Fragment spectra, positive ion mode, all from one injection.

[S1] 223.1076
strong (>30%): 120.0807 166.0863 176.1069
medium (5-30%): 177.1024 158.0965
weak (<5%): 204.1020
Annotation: C11H14N2O3, [M+H]+: Glycyl-L-phenylalanine or an isomer (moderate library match). NCC(=O)NC(Cc1ccccc1)C(=O)O. Belongs to Organic acids and derivatives / Carboxylic acids and derivatives. Retention time: 0.7 min.
Peaks:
  m/z 177.1024 C10H13N2O+ (CH2O2 lost)
  m/z 166.0863 C9H12NO2+ (C2H3NO lost)
  m/z 120.0807 C8H10N+

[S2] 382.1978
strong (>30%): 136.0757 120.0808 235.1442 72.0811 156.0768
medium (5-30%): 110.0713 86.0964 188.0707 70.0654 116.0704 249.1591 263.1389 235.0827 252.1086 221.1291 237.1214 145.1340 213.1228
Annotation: Ion C18H28N3O6+, likely [M+H]+ of C18H27N3O6; structure open. Retention time: 0.7 min.
Peaks:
  m/z 263.1389 C14H19N2O3+
  m/z 249.1591 C14H21N2O2+
  m/z 235.1442 C13H19N2O2+
  m/z 221.1291 C12H17N2O2+
  m/z 213.1228 C10H17N2O3+
  m/z 188.0707 C11H10NO2+
  m/z 156.0768 C6H10N3O2+
  m/z 145.1340 C7H17N2O+
  m/z 136.0757 C8H10NO+
  m/z 120.0808 C8H10N+
  m/z 116.0704 C5H10NO2+
  m/z 110.0713 C5H8N3+
  m/z 86.0964 C5H12N+
  m/z 72.0811 C4H10N+
  m/z 70.0654 C4H8N+

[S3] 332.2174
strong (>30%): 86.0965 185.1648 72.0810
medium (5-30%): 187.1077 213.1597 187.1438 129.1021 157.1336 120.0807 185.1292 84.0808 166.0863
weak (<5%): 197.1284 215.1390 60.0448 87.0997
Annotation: Ion C15H30N3O5+, likely [M+H]+ of C15H29N3O5; structure open. Retention time: 0.5 min.
Structure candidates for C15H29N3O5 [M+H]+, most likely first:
  Leu-Val-Thr, CC(C)CC(N)C(=O)NC(C(=O)NC(C(=O)O)C(C)O)C(C)C: 8%
  Ile-Val-Thr, CCC(C)C(N)C(=O)NC(C(=O)NC(C(=O)O)C(C)O)C(C)C: 3%
  none of these: 89%
Peaks:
  m/z 215.1390 C10H19N2O3+
  m/z 213.1597 C11H21N2O2+
  m/z 197.1284 C10H17N2O2+
  m/z 187.1438 C9H19N2O2+
  m/z 187.1077 C8H15N2O3+
  m/z 185.1648 C10H21N2O+
  m/z 185.1292 C9H17N2O2+
  m/z 166.0863 C9H12NO2+
  m/z 157.1336 C8H17N2O+
  m/z 129.1021 C6H13N2O+
  m/z 120.0807 C8H10N+
  m/z 86.0965 C5H12N+
  m/z 84.0808 C5H10N+
  m/z 72.0810 C4H10N+
  m/z 60.0448 C2H6NO+

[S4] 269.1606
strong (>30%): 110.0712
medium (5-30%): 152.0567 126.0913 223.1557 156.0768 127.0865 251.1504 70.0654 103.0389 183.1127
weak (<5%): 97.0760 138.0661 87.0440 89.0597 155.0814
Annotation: [M+H]+ of C12H20N4O3. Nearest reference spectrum Histidinyl-Isoleucine, CCC(C)C(NC(=O)C(N)Cc1cnc[nH]1)C(=O)O; the fit is partial, so an isomer is as likely. The spectrum does not separate it from Histidinyl-Leucine (CC(C)CC(NC(=O)C(N)Cc1c[nH]cn1)C(=O)O). (Organic acids and derivatives / Carboxylic acids and derivatives). Retention time: 0.5 min.
Peaks:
  m/z 251.1504 C12H19N4O2+ (H2O lost)
  m/z 223.1557 C11H19N4O+ (CH2O2 lost)
  m/z 156.0768 C6H10N3O2+
  m/z 138.0661 C6H8N3O+
  m/z 110.0712 C5H8N3+
  m/z 103.0389 C4H7O3+
  m/z 70.0654 C4H8N+

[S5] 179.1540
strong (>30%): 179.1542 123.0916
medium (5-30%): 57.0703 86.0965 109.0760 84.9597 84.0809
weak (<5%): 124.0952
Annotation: Ion formula C11H19N2+; adduct and structure open. Retention time: 0.7 min.
Peaks:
  m/z 179.1542 precursor
  m/z 123.0916 C7H11N2+ (C4H8 lost)
  m/z 109.0760 C6H9N2+ (C5H10 lost)
  m/z 86.0965 C5H12N+ (C6H7N lost)
  m/z 84.0809 C5H10N+ (C6H9N lost)
  m/z 57.0703 C4H9+

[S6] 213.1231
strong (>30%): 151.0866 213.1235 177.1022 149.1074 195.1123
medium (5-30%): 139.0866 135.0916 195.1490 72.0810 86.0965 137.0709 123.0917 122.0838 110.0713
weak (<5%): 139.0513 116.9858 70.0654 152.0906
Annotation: Ion C10H17N2O3+, likely [M+H]+ of C10H16N2O3; structure open. Retention time: 0.6 min.
Peaks:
  m/z 213.1235 precursor
  m/z 195.1123 C10H15N2O2+ (H2O lost)
  m/z 177.1022 C10H13N2O+ (2 H2O lost)
  m/z 151.0866 C8H11N2O+ (C2H6O2 lost)
  m/z 149.1074 C9H13N2+ (CH2O2 + H2O lost)
  m/z 139.0866 C7H11N2O+ (C3H6O2 lost)
  m/z 137.0709 C7H9N2O+ (C3H8O2 lost)
  m/z 135.0916 C8H11N2+ (C2H6O3 lost)
  m/z 123.0917 C7H11N2+ (C3H6O3 lost)
  m/z 86.0965 C5H12N+
  m/z 72.0810 C4H10N+
  m/z 70.0654 C4H8N+

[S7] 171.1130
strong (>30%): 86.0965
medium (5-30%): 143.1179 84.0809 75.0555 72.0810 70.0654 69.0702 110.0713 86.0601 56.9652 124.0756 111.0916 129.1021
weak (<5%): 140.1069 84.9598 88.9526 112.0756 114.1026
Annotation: Ion formula C8H15N2O2+; adduct and structure open. Retention time: 0.6 min.
Peaks:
  m/z 143.1179 C7H15N2O+ (CO lost)
  m/z 129.1021 C6H13N2O+ (C2H2O lost)
  m/z 124.0756 C7H10NO+ (CH5NO lost)
  m/z 112.0756 C6H10NO+ (C2H5NO lost)
  m/z 111.0916 C6H11N2+ (C2H4O2 lost)
  m/z 86.0965 C5H12N+ (C3H3NO2 lost)
  m/z 86.0601 C4H8NO+ (C4H7NO lost)
  m/z 84.0809 C5H10N+ (C3H5NO2 lost)
  m/z 75.0555 C2H7N2O+ (C6H8O lost)
  m/z 72.0810 C4H10N+ (C4H5NO2 lost)
  m/z 70.0654 C4H8N+
  m/z 69.0702 C5H9+

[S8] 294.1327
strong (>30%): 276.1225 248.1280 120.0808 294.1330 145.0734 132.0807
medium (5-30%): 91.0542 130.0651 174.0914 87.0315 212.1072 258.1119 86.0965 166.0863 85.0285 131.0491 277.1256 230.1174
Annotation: Ion formula C15H20NO5+; adduct and structure open. Retention time: 0.7 min.
Peaks:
  m/z 294.1330 precursor
  m/z 276.1225 C15H18NO4+ (H2O lost)
  m/z 258.1119 C15H16NO3+ (2 H2O lost)
  m/z 248.1280 C14H18NO3+ (CH2O2 lost)
  m/z 230.1174 C14H16NO2+ (CH2O2 + H2O lost)
  m/z 212.1072 C14H14NO+ (CH6O4 lost)
  m/z 174.0914 C11H12NO+
  m/z 166.0863 C9H12NO2+
  m/z 132.0807 C9H10N+
  m/z 131.0491 C9H7O+
  m/z 130.0651 C9H8N+
  m/z 120.0808 C8H10N+
  m/z 91.0542 C7H7+
  m/z 86.0965 C5H12N+
  m/z 85.0285 C4H5O2+

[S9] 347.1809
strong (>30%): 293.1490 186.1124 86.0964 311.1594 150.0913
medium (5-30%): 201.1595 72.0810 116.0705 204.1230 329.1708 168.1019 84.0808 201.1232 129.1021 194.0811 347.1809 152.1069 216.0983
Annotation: Ion C15H27N2O7+, likely [M+H]+ of C15H26N2O7; structure open. Retention time: 0.5 min.
Peaks:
  m/z 347.1809 precursor
  m/z 329.1708 C15H25N2O6+ (H2O lost)
  m/z 311.1594 C15H23N2O5+ (2 H2O lost)
  m/z 293.1490 C15H21N2O4+ (3 H2O lost)
  m/z 204.1230 C9H18NO4+
  m/z 201.1595 C10H21N2O2+
  m/z 201.1232 C9H17N2O3+
  m/z 186.1124 C9H16NO3+
  m/z 168.1019 C9H14NO2+
  m/z 152.1069 C9H14NO+
  m/z 150.0913 C9H12NO+
  m/z 129.1021 C6H13N2O+
  m/z 116.0705 C5H10NO2+
  m/z 86.0964 C5H12N+
  m/z 84.0808 C5H10N+
  m/z 72.0810 C4H10N+

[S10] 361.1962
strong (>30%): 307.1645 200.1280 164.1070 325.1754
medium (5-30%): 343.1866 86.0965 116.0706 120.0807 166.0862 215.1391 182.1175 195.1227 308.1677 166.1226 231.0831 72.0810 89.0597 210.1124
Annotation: Ion formula probably C16H29N2O7+. Retention time: 0.6 min.
Peaks:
  m/z 343.1866 C16H27N2O6+ (H2O lost)
  m/z 325.1754 C16H25N2O5+ (2 H2O lost)
  m/z 307.1645 C16H23N2O4+ (3 H2O lost)
  m/z 215.1391 C10H19N2O3+
  m/z 210.1124 C11H16NO3+
  m/z 200.1280 C10H18NO3+
  m/z 195.1227 C8H19O5+
  m/z 182.1175 C10H16NO2+
  m/z 166.1226 C10H16NO+
  m/z 166.0862 C9H12NO2+
  m/z 164.1070 C10H14NO+
  m/z 120.0807 C8H10N+
  m/z 116.0706 C5H10NO2+
  m/z 89.0597 C4H9O2+
  m/z 86.0965 C5H12N+
  m/z 72.0810 C4H10N+

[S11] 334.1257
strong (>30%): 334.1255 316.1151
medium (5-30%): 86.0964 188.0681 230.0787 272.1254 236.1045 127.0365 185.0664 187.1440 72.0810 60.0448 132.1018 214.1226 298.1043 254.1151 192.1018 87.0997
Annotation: Ion C15H21NNaO6+, likely [M+Na]+ of C15H21NO6; structure open. Retention time: 0.6 min.
Peaks:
  m/z 334.1255 precursor
  m/z 316.1151 C15H19NNaO5+ (H2O lost)
  m/z 272.1254 C14H19NNaO3+ (CH2O3 lost)
  m/z 254.1151 C14H17NNaO2+ (CH4O4 lost)
  m/z 230.0787 C11H13NNaO3+
  m/z 214.1226 C14H16NO+
  m/z 192.1018 C11H14NO2+
  m/z 188.0681 C9H11NNaO2+
  m/z 132.1018 C6H14NO2+
  m/z 127.0365 C4H8NaO3+
  m/z 86.0964 C5H12N+
  m/z 72.0810 C4H10N+
  m/z 60.0448 C2H6NO+

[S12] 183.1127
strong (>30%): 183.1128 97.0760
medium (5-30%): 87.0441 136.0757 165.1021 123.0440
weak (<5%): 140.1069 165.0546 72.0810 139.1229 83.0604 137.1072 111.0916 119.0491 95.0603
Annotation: Ion formula C9H15N2O2+; adduct and structure open. Retention time: 0.5 min.
Peaks:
  m/z 183.1128 precursor
  m/z 165.1021 C9H13N2O+ (H2O lost)
  m/z 140.1069 C8H14NO+ (HNCO lost)
  m/z 139.1229 C8H15N2+ (CO2 lost)
  m/z 137.1072 C8H13N2+ (CH2O2 lost)
  m/z 136.0757 C8H10NO+ (CH5NO lost)
  m/z 123.0440 C7H7O2+ (C2H8N2 lost)
  m/z 119.0491 C8H7O+ (CH8N2O lost)
  m/z 111.0916 C6H11N2+ (C3H4O2 lost)
  m/z 97.0760 C5H9N2+ (C4H6O2 lost)
  m/z 95.0603 C5H7N2+ (C4H8O2 lost)
  m/z 87.0441 C4H7O2+ (C5H8N2 lost)
  m/z 83.0604 C4H7N2+
  m/z 72.0810 C4H10N+

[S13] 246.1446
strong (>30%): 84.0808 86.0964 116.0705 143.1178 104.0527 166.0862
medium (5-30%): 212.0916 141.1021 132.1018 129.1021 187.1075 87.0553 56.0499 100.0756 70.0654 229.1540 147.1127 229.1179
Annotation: Ion C10H20N3O4+, likely [M+H]+ of C10H19N3O4; structure open. Likely class: Carboxylic acids and derivatives. Retention time: 0.5 min.
Structure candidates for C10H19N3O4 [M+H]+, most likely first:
  Asn-Leu, CC(C)CC(NC(=O)C(N)CC(N)=O)C(=O)O: 8%
  Asparaginyl-Isoleucine, CCC(C)C(NC(=O)C(N)CC(N)=O)C(=O)O: 4%
  none of these: 88%
Peaks:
  m/z 229.1179 C10H17N2O4+ (NH3 lost)
  m/z 187.1075 C8H15N2O3+ (C2H5NO lost)
  m/z 166.0862 C9H12NO2+ (CH8N2O2 lost)
  m/z 147.1127 C6H15N2O2+ (C4H5NO2 lost)
  m/z 143.1178 C7H15N2O+
  m/z 141.1021 C7H13N2O+
  m/z 132.1018 C6H14NO2+
  m/z 129.1021 C6H13N2O+
  m/z 116.0705 C5H10NO2+
  m/z 100.0756 C5H10NO+
  m/z 87.0553 C3H7N2O+
  m/z 86.0964 C5H12N+
  m/z 84.0808 C5H10N+
  m/z 70.0654 C4H8N+
  m/z 56.0499 C3H6N+

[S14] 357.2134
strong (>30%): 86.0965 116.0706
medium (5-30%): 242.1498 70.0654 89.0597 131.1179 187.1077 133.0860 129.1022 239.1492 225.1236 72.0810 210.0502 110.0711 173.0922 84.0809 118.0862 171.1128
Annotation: Ion C16H29N4O5+, likely [M+H]+ of C16H28N4O5; structure open. Likely class: Carboxylic acids and derivatives. Retention time: 0.7 min.
Peaks:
  m/z 242.1498 C11H20N3O3+
  m/z 239.1492 C11H19N4O2+
  m/z 225.1236 C11H17N2O3+
  m/z 187.1077 C8H15N2O3+
  m/z 173.0922 C7H13N2O3+
  m/z 171.1128 C8H15N2O2+
  m/z 131.1179 C6H15N2O+
  m/z 129.1022 C6H13N2O+
  m/z 118.0862 C5H12NO2+
  m/z 116.0706 C5H10NO2+
  m/z 110.0711 C5H8N3+
  m/z 89.0597 C4H9O2+
  m/z 86.0965 C5H12N+
  m/z 84.0809 C5H10N+
  m/z 72.0810 C4H10N+
  m/z 70.0654 C4H8N+

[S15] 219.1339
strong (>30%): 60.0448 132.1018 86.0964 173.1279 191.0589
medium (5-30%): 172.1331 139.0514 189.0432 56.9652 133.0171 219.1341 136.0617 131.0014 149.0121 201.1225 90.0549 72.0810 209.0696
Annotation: Ion C9H19N2O4+, likely [M+H]+ of C9H18N2O4; structure open. Likely class: Carboxylic acids and derivatives. Retention time: 0.6 min.
Peaks:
  m/z 219.1341 precursor
  m/z 201.1225 C9H17N2O3+ (H2O lost)
  m/z 173.1279 C8H17N2O2+ (CH2O2 lost)
  m/z 132.1018 C6H14NO2+ (C3H5NO2 lost)
  m/z 90.0549 C3H8NO2+
  m/z 86.0964 C5H12N+
  m/z 72.0810 C4H10N+
  m/z 60.0448 C2H6NO+

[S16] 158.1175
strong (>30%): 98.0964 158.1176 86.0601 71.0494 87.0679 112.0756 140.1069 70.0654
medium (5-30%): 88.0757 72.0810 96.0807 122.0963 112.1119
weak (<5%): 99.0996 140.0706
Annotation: Ion C8H16NO2+, likely [M+H]+ of C8H15NO2; structure open. Retention time: 0.6 min.
Peaks:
  m/z 158.1176 precursor
  m/z 140.1069 C8H14NO+ (H2O lost)
  m/z 122.0963 C8H12N+ (2 H2O lost)
  m/z 112.1119 C7H14N+ (CH2O2 lost)
  m/z 112.0756 C6H10NO+ (C2H6O lost)
  m/z 98.0964 C6H12N+ (C2H4O2 lost)
  m/z 96.0807 C6H10N+ (C2H6O2 lost)
  m/z 88.0757 C4H10NO+ (C4H6O lost)
  m/z 86.0601 C4H8NO+ (C4H8O lost)
  m/z 72.0810 C4H10N+ (C4H6O2 lost)
  m/z 71.0494 C4H7O+ (C4H9NO lost)
  m/z 70.0654 C4H8N+ (C4H8O2 lost)

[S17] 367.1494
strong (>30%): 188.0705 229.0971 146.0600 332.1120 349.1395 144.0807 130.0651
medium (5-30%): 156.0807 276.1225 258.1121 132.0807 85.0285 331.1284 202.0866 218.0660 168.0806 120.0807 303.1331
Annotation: Tentative: 1-beta-D-Glucopyranosyl-L-tryptophan (C17H22N2O7, [M+H]+), NC(Cc1cn(C2OC(CO)C(O)C(O)C2O)c2ccccc12)C(=O)O, or a close isomer. Belongs to Nucleosides, nucleotides, and analogues / Nucleoside and nucleotide analogues. Retention time: 0.6 min.
Peaks:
  m/z 332.1120 C17H18NO6+ (H2O + NH3 lost)
  m/z 303.1331 C16H19N2O4+ (CH2O2 + H2O lost)
  m/z 276.1225 C15H18NO4+ (C2H5NO3 lost)
  m/z 258.1121 C15H16NO3+
  m/z 229.0971 C13H13N2O2+
  m/z 218.0660 C8H12NO6+
  m/z 202.0866 C12H12NO2+
  m/z 188.0705 C11H10NO2+
  m/z 168.0806 C12H10N+
  m/z 156.0807 C11H10N+
  m/z 146.0600 C9H8NO+
  m/z 144.0807 C10H10N+
  m/z 132.0807 C9H10N+
  m/z 130.0651 C9H8N+
  m/z 85.0285 C4H5O2+

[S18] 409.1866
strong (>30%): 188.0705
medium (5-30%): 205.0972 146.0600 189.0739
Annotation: Ion formula C22H25N4O4+; adduct and structure open. Likely class: Indoles and derivatives. Retention time: 0.7 min.
Structure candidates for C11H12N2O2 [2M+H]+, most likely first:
  Tryptophan, NC(Cc1c[nH]c2ccccc12)C(=O)O: 30%
  none of these: 70%
Peaks:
  m/z 205.0972 C11H13N2O2+
  m/z 188.0705 C11H10NO2+
  m/z 146.0600 C9H8NO+

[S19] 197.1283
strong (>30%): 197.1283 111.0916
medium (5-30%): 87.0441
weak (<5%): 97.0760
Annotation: Ion formula C10H17N2O2+; adduct and structure open. Retention time: 0.6 min.
Peaks:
  m/z 197.1283 precursor
  m/z 111.0916 C6H11N2+ (C4H6O2 lost)
  m/z 97.0760 C5H9N2+
  m/z 87.0441 C4H7O2+

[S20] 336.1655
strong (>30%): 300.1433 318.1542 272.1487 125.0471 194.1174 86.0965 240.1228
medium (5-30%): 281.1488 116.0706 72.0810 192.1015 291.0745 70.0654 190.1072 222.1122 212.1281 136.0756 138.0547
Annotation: Ion C14H26NO8+, likely [M+H]+ of C14H25NO8; structure open. Retention time: 0.6 min.
Peaks:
  m/z 318.1542 C14H24NO7+ (H2O lost)
  m/z 300.1433 C14H22NO6+ (2 H2O lost)
  m/z 272.1487 C13H22NO5+ (CH2O2 + H2O lost)
  m/z 240.1228 C12H18NO4+ (C2H8O4 lost)
  m/z 222.1122 C12H16NO3+
  m/z 212.1281 C11H18NO3+
  m/z 194.1174 C11H16NO2+
  m/z 192.1015 C11H14NO2+
  m/z 190.1072 C8H16NO4+
  m/z 138.0547 C7H8NO2+
  m/z 136.0756 C8H10NO+
  m/z 125.0471 C6H7NO2+•
  m/z 116.0706 C5H10NO2+
  m/z 86.0965 C5H12N+
  m/z 72.0810 C4H10N+
  m/z 70.0654 C4H8N+

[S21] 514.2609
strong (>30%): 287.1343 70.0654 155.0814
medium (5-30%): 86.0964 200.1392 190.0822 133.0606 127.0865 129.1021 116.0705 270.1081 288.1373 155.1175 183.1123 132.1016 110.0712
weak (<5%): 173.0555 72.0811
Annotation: Ion C21H36N7O8+, likely [M+H]+ of C21H35N7O8; structure open. Likely class: Polypeptides. Retention time: 0.7 min.
Peaks:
  m/z 287.1343 C11H19N4O5+
  m/z 270.1081 C11H16N3O5+
  m/z 200.1392 C9H18N3O2+
  m/z 190.0822 C6H12N3O4+
  m/z 183.1123 C9H15N2O2+
  m/z 173.0555 C6H9N2O4+
  m/z 155.1175 C8H15N2O+
  m/z 155.0814 C7H11N2O2+
  m/z 133.0606 C4H9N2O3+
  m/z 132.1016 C6H14NO2+
  m/z 129.1021 C6H13N2O+
  m/z 127.0865 C6H11N2O+
  m/z 116.0705 C5H10NO2+
  m/z 110.0712 C5H8N3+
  m/z 86.0964 C5H12N+
  m/z 72.0811 C4H10N+
  m/z 70.0654 C4H8N+

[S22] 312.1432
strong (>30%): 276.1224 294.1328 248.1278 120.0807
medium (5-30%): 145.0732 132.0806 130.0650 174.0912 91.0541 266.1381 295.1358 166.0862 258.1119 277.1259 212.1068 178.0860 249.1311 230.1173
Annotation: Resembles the [M+H]+ spectrum of a known compound (O=CC(NC(Cc1ccccc1)C(=O)O)C(O)C(O)C(O)CO, m/z 328.1391); the precursor differs by -O. Likely C15H21NO6, observed as [M+H]+. The link is tentative. Retention time: 0.6 min.
Peaks:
  m/z 294.1328 C15H20NO5+ (H2O lost)
  m/z 276.1224 C15H18NO4+ (2 H2O lost)
  m/z 266.1381 C14H20NO4+ (CH2O2 lost)
  m/z 258.1119 C15H16NO3+ (3 H2O lost)
  m/z 248.1278 C14H18NO3+ (CH2O2 + H2O lost)
  m/z 230.1173 C14H16NO2+ (CH6O4 lost)
  m/z 212.1068 C14H14NO+
  m/z 178.0860 C10H12NO2+
  m/z 174.0912 C11H12NO+
  m/z 166.0862 C9H12NO2+
  m/z 132.0806 C9H10N+
  m/z 130.0650 C9H8N+
  m/z 120.0807 C8H10N+
  m/z 91.0541 C7H7+

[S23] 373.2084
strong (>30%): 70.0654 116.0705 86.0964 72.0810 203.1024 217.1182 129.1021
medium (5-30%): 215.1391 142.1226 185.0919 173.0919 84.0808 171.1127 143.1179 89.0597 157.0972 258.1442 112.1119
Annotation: Ion C16H29N4O6+, likely [M+H]+ of C16H28N4O6; structure open. Retention time: 0.6 min.
Peaks:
  m/z 258.1442 C11H20N3O4+
  m/z 217.1182 C9H17N2O4+
  m/z 215.1391 C10H19N2O3+
  m/z 203.1024 C8H15N2O4+
  m/z 185.0919 C8H13N2O3+
  m/z 173.0919 C7H13N2O3+
  m/z 171.1127 C8H15N2O2+
  m/z 157.0972 C7H13N2O2+
  m/z 143.1179 C7H15N2O+
  m/z 142.1226 C8H16NO+
  m/z 129.1021 C6H13N2O+
  m/z 116.0705 C5H10NO2+
  m/z 112.1119 C7H14N+
  m/z 89.0597 C4H9O2+
  m/z 86.0964 C5H12N+
  m/z 84.0808 C5H10N+
  m/z 72.0810 C4H10N+
  m/z 70.0654 C4H8N+

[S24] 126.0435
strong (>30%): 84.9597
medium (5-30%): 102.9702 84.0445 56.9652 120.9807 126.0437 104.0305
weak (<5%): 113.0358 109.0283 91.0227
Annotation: Not annotated. Retention time: 0.5 min.

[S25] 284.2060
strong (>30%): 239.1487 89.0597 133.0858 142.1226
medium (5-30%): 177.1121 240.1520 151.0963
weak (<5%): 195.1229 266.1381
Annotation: Ion formula C12H30NO6+; adduct and structure open. Likely class: Organooxygen compounds. Retention time: 0.6 min.
Peaks:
  m/z 239.1487 C10H23O6+ (C2H7N lost)
  m/z 195.1229 C8H19O5+ (C4H11NO lost)
  m/z 151.0963 C6H15O4+
  m/z 89.0597 C4H9O2+

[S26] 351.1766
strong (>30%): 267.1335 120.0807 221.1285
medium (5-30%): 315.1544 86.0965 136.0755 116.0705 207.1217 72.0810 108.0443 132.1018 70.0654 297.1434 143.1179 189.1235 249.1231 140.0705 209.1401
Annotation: Ion C14H27N2O8+, likely [M+H]+ of C14H26N2O8; structure open. Likely class: Carboxylic acids and derivatives. Retention time: 0.6 min.
Peaks:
  m/z 315.1544 C14H23N2O6+ (2 H2O lost)
  m/z 297.1434 C14H21N2O5+ (3 H2O lost)
  m/z 267.1335 C13H19N2O4+ (CH8O4 lost)
  m/z 249.1231 C13H17N2O3+
  m/z 221.1285 C12H17N2O2+
  m/z 207.1217 C9H19O5+
  m/z 189.1235 C8H17N2O3+
  m/z 143.1179 C7H15N2O+
  m/z 140.0705 C7H10NO2+
  m/z 136.0755 C8H10NO+
  m/z 132.1018 C6H14NO2+
  m/z 120.0807 C8H10N+
  m/z 116.0705 C5H10NO2+
  m/z 108.0443 C6H6NO+
  m/z 86.0965 C5H12N+
  m/z 72.0810 C4H10N+
  m/z 70.0654 C4H8N+

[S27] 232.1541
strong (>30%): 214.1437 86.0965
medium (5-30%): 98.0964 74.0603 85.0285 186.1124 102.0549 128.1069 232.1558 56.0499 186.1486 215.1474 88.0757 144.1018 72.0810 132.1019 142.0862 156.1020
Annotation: Ion formula C11H22NO4+; adduct and structure open. Likely class: Carboxylic acids and derivatives. Retention time: 0.5 min.
Peaks:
  m/z 232.1558 precursor
  m/z 214.1437 C11H20NO3+ (H2O lost)
  m/z 186.1486 C10H20NO2+ (CH2O2 lost)
  m/z 186.1124 C9H16NO3+ (C2H6O lost)
  m/z 156.1020 C8H14NO2+ (C3H8O2 lost)
  m/z 144.1018 C7H14NO2+ (C4H8O2 lost)
  m/z 142.0862 C7H12NO2+ (C4H10O2 lost)
  m/z 132.1019 C6H14NO2+
  m/z 128.1069 C7H14NO+
  m/z 102.0549 C4H8NO2+
  m/z 98.0964 C6H12N+
  m/z 88.0757 C4H10NO+
  m/z 86.0965 C5H12N+
  m/z 85.0285 C4H5O2+
  m/z 74.0603 C3H8NO+
  m/z 72.0810 C4H10N+
  m/z 56.0499 C3H6N+

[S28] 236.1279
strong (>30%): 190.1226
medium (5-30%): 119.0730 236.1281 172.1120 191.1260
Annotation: Ion C13H18NO3+, likely [M+H]+ of C13H17NO3; structure open. Likely class: Carboxylic acids and derivatives. Retention time: 0.7 min.
Structure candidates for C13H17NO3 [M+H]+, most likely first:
  CC(=O)C(C)NC(Cc1ccccc1)C(=O)O (in silico): 19%
  none of these: 81%
Peaks:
  m/z 236.1281 precursor
  m/z 190.1226 C12H16NO+ (CH2O2 lost)
  m/z 172.1120 C12H14N+ (CH2O2 + H2O lost)
  m/z 119.0730 C8H9N+•

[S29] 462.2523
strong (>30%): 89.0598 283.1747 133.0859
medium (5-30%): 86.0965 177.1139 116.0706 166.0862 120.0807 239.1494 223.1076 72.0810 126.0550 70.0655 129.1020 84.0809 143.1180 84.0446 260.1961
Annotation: Ion formula C18H40NO12+; adduct and structure open. Likely class: Organooxygen compounds. Retention time: 0.7 min.
Peaks:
  m/z 283.1747 C12H27O7+
  m/z 239.1494 C10H23O6+
  m/z 177.1139 C11H15NO+•
  m/z 166.0862 C9H12NO2+
  m/z 89.0598 C4H9O2+

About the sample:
Source: Homo sapiens
Acquired on: Q Exactive
Study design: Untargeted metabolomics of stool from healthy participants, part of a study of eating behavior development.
This injection: method: C18 RP-UHPLC, Q Exactive, positive mode; extract: ethanol-water (9:1); material: stool; clinical group: healthy
Study: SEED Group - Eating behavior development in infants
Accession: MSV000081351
